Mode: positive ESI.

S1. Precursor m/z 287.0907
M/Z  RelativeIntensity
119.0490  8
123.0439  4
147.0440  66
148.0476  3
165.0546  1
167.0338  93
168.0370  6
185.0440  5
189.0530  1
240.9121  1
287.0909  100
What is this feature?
[M+H]+, C16H14O5, COc1cc(O)c2c(c1)OC(c1ccc(O)cc1)CC2=O, Sakuranetin [level 2]. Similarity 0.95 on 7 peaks. tR 300 s.
Peak assignments: 287.0909 C16H15O5+ precursor; 167.0338 C8H7O4+; 147.0440 C9H7O2+; 123.0439 C7H7O2+; 119.0490 C8H7O+

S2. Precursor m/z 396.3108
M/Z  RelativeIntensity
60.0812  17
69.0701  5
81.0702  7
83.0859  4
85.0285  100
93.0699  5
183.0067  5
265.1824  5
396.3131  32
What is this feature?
The ion is C23H42NO4+. Class: Fatty Acyls. Estimated probability 1.00. tR 360 s.
Peak assignments: 396.3131 C23H42NO4+ precursor; 93.0699 C7H9+; 85.0285 C4H5O2+; 81.0702 C6H9+; 69.0701 C5H9+; 60.0812 C3H10N+

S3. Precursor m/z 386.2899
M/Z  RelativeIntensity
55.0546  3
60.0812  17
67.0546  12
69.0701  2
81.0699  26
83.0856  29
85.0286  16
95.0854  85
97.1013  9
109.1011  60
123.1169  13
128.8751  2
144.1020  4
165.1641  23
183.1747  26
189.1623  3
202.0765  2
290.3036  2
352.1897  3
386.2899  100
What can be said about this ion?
Likely formula C21H39NO5 ([M+H]+, ion C21H40NO5+). Estimated probability 0.83. tR 311 s.
Peak assignments: 386.2899 C21H40NO5+ precursor; 183.1747 C12H23O+; 165.1641 C12H21+; 144.1020 C7H14NO2+; 123.1169 C9H15+; 109.1011 C8H13+; 97.1013 C7H13+; 95.0854 C7H11+; 85.0286 C4H5O2+; 83.0856 C6H11+; 81.0699 C6H9+; 67.0546 C5H7+; 60.0812 C3H10N+

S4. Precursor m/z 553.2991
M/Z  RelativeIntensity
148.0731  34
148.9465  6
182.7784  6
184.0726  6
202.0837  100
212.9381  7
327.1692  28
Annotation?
Unassigned. tR 317 s.

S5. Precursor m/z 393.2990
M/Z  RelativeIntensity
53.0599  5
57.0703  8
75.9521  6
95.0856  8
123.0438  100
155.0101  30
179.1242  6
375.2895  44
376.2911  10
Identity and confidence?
Likely formula C24H40O4 ([M+H]+, ion C24H41O4+). Estimated probability 0.93. tR 372 s.
Chance of each structure for C24H40O4 [M+H]+: O=C(O)CCCCCCCCCCCCCCCCCc1cc(O)cc(O)c1 (in silico) 7%; Dihydromerulinic acid A, CCCCCCCCCCCCCCCCCc1cc(O)cc(O)c1C(=O)O 6%; 18-(2,6-dihydroxyphenyl)octadecanoic acid, O=C(O)CCCCCCCCCCCCCCCCCc1c(O)cccc1O 3%; not listed 84%
Peak assignments: 375.2895 C24H39O3+ (loss of H2O); 123.0438 C7H7O2+; 95.0856 C7H11+; 57.0703 C4H9+

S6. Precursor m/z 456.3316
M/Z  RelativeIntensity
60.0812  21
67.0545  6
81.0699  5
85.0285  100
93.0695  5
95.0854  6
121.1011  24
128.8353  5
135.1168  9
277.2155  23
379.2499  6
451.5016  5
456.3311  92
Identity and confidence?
acylcarnitine; CAR 18:2;O2; C25H45NO6; [M+H]+. Only the carbons, unsaturation and extra oxygens of the chain are known. tR 316 s.
Peak assignments: 456.3311 C25H46NO6+ precursor; 277.2155 C18H29O2+; 135.1168 C10H15+; 121.1011 C9H13+; 95.0854 C7H11+; 93.0695 C7H9+; 85.0285 C4H5O2+; 81.0699 C6H9+; 67.0545 C5H7+; 60.0812 C3H10N+

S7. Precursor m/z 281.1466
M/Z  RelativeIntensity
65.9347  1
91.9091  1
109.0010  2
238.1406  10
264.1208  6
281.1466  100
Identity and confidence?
The ion is C12H22N2NaO4+. Estimated probability 0.99. tR 297 s.
Peak assignments: 281.1466 C12H22N2NaO4+ precursor; 264.1208 C12H19NNaO4+ (loss of NH3); 238.1406 C11H21NNaO3+ (loss of HNCO); 109.0010 C2H2N2NaO2+

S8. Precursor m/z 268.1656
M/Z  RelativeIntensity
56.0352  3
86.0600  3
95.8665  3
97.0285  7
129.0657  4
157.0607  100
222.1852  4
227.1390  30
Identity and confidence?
The ion is C13H22N3O3+. This ion alone may not settle the call. Estimated probability 0.93. tR 324 s.
Peak assignments: 227.1390 C11H19N2O3+ (loss of C2H3N); 157.0607 C6H9N2O3+; 129.0657 C5H9N2O2+; 97.0285 C5H5O2+

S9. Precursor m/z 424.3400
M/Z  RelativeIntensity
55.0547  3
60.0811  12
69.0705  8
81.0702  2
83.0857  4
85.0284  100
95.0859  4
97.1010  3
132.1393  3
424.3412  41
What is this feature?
The ion is C25H46NO4+. Estimated probability 1.00. tR 395 s.
Peak assignments: 424.3412 C25H46NO4+ precursor; 85.0284 C4H5O2+; 83.0857 C6H11+; 69.0705 C5H9+; 60.0811 C3H10N+

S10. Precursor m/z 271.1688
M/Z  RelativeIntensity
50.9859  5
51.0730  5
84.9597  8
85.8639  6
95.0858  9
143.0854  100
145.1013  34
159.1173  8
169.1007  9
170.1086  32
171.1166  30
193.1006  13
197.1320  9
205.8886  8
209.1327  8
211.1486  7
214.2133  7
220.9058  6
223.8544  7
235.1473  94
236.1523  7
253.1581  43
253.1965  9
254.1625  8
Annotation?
The ion is C18H23O2+. Estimated probability 0.99. tR 278 s.
Peak assignments: 253.1581 C18H21O+ (loss of H2O); 235.1473 C18H19+ (loss of 2 H2O); 211.1486 C16H19+ (loss of C2H4O2); 209.1327 C16H17+ (loss of C2H6O2); 197.1320 C15H17+ (loss of C3H6O2); 193.1006 C15H13+ (loss of C3H10O2); 171.1166 C13H15+; 170.1086 C13H14+•; 169.1007 C13H13+; 159.1173 C12H15+; 145.1013 C11H13+; 143.0854 C11H11+; 95.0858 C7H11+

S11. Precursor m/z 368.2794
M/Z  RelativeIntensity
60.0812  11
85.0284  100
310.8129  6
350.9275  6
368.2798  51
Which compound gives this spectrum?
The ion is C21H38NO4+. Estimated probability 0.96. tR 324 s.
Peak assignments: 368.2798 C21H38NO4+ precursor; 85.0284 C4H5O2+; 60.0812 C3H10N+

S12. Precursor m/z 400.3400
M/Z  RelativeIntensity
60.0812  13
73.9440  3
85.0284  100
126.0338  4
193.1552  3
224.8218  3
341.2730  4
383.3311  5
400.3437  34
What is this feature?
The ion is C23H46NO4+. Estimated probability 1.00. tR 414 s.
Peak assignments: 400.3437 C23H46NO4+ precursor; 85.0284 C4H5O2+; 60.0812 C3H10N+

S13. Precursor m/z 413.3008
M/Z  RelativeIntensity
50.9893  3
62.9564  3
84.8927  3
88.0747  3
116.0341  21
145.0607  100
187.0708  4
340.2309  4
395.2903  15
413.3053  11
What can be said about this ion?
Tentative composition C22H41N2O5+. This ion alone may not settle the call. Estimated probability 0.65. tR 378 s.
Peak assignments: 413.3053 C22H41N2O5+ precursor; 395.2903 C22H39N2O4+ (loss of H2O); 145.0607 C5H9N2O3+; 116.0341 C4H6NO3+

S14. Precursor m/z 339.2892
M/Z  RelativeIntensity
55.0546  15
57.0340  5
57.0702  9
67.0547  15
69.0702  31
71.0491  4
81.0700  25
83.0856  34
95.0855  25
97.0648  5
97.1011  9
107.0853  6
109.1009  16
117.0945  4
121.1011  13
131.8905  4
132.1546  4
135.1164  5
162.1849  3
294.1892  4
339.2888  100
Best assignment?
The ion is C21H39O3+. Estimated probability 1.00. tR 399 s.
Peak assignments: 339.2888 C21H39O3+ precursor; 135.1164 C10H15+; 121.1011 C9H13+; 109.1009 C8H13+; 107.0853 C8H11+; 97.1011 C7H13+; 97.0648 C6H9O+; 95.0855 C7H11+; 83.0856 C6H11+; 81.0700 C6H9+; 71.0491 C4H7O+; 69.0702 C5H9+; 67.0547 C5H7+; 57.0702 C4H9+; 57.0340 C3H5O+; 55.0546 C4H7+

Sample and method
Organism or sample type: Rattus
Acquired on: Q Exactive
Preparation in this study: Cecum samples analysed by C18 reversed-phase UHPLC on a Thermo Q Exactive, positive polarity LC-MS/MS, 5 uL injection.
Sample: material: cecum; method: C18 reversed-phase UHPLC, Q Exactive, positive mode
Study: SEED - Rat Cecum
